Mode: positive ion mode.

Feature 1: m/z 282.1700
89.060	58
133.086	29
147.092	3
177.091	3	C11H13O2+
177.113	6
220.096	5	C12H14NO3+ (C3H10O lost)
237.124	6
238.106	4	C12H16NO4+ (C3H8 lost)
264.123	5
265.082	3
265.118	12
265.154	5
266.101	5
282.170	100	C15H24NO4+ precursor
ID: Ion formula C15H24NO4+; adduct and structure open. tR 41 s.

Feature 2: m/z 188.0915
96.044	15
100.039	21	C4H6NO2+ (C4H8O2 lost)
100.076	7
102.091	10
114.055	13	C5H8NO2+ (C3H6O2 lost)
128.070	7	C6H10NO2+ (C2H4O2 lost)
142.050	23	C6H8NO3+ (C2H6O lost)
142.086	100	C7H12NO2+ (CH2O2 lost)
143.090	9
146.081	50	C6H12NO3+ (C2H2O lost)
166.029	7
170.081	19
188.092	10	C8H14NO4+ precursor
ID: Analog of Arecoline (COC(=O)C1=CCCN(C)C1); mass difference +31.9898, +O2. So [M+H]+ of C8H13NO4. The link is tentative. tR 156 s.

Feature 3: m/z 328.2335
89.060	89	C4H9O2+
133.086	62	C6H13O3+
159.081	7	C11H11O+
177.113	19	C8H17O4+
219.101	8
233.080	6
247.096	7
265.107	20
275.089	8
283.175	100	C12H27O7+ (C2H7N lost)
284.178	19
293.101	22
310.093	7
311.120	18
ID: Likely formula C14H30O7 ([M+NH4]+, ion C14H34NO7+). Likely class: Organooxygen compounds. tR 173 s.

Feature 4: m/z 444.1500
95.049	26	C6H7O+
271.096	24	C16H15O4+
301.106	23	C17H17O5+
317.102	29	C17H17O6+
345.095	29
345.133	76
363.107	100	C18H19O8+ (CH7NO3 lost)
363.147	23
373.128	54
391.102	71	C19H19O9+ (2 H2O + NH3 lost)
391.143	29
409.112	86	C19H21O10+ (H2O + NH3 lost)
409.157	51
427.131	24
ID: Ion formula C19H26NO11+; adduct and structure open. tR 184 s.

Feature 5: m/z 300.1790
86.097	8	C5H12N+
87.044	5	C4H7O2+
116.107	6	C6H14NO+
136.039	5	C7H6NO2+
151.039	5	C8H7O3+
180.139	5	C11H18NO+
190.122	6	C12H16NO+
208.133	11	C12H18NO2+ (C3H8O3 lost)
268.154	100	C14H22NO4+ (CH4O lost)
269.157	24
300.179	70	C15H26NO5+ precursor
ID: Ion formula C15H26NO5+; adduct and structure open. tR 222 s.

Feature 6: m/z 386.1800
87.044	98	C4H7O2+
173.096	23	C12H13O+
231.102	44
259.132	36	C16H19O3+
277.107	41	C15H17O5+
287.127	56	C17H19O4+ (CH9NO4 lost)
305.102	38	C16H17O6+ (C2H11NO2 lost)
305.138	71	C17H21O5+ (CH7NO3 lost)
323.111	39	C16H19O7+ (C2H9NO lost)
323.151	48
333.133	66	C18H21O6+ (2 H2O + NH3 lost)
351.107	63
351.145	100	C18H23O7+ (H2O + NH3 lost)
369.157	78
ID: Likely formula C18H24O8 ([M+NH4]+, ion C18H28NO8+). tR 260 s.

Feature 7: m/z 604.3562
87.044	42	C4H7O2+
89.060	100	C4H9O2+
99.044	42	C5H7O2+
111.044	23	C6H7O2+
125.060	7	C7H9O2+
131.070	5	C6H11O3+
133.086	65	C6H13O3+
137.059	5	C8H9O2+
155.070	30	C8H11O3+
173.080	6	C8H13O4+
177.112	21	C8H17O4+
447.347	6
587.326	23	C26H51O14+ (NH3 lost)
588.328	5
ID: Likely formula C26H50O14 ([M+NH4]+, ion C26H54NO14+). tR 265 s.

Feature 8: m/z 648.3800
87.044	37	C4H7O2+
89.060	100	C4H9O2+
99.044	32	C5H7O2+
111.044	24	C6H7O2+
125.060	10	C7H9O2+
131.070	8	C6H11O3+
133.086	62	C6H13O3+
137.060	8	C8H9O2+
155.070	18	C8H11O3+
173.081	8	C8H13O4+
177.112	15	C8H17O4+
631.353	16	C28H55O15+ (NH3 lost)
632.356	4
ID: Likely formula C28H54O15 ([M+NH4]+, ion C28H58NO15+). tR 273 s.
Structure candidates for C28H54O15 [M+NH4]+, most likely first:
OCCOCCOCCOCCOCCOCCOC1COC2C(OCCOCCOCCOCCOCCO)COC12 (in silico): 0.14
not listed: 0.86

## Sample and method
Source given for the study: environmental samples
Acquired on: Q Exactive
Preparation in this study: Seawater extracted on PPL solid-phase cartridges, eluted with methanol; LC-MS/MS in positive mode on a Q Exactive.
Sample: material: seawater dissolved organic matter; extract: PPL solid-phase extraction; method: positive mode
Project: Marine DOM Hawaii K-Bay Survey
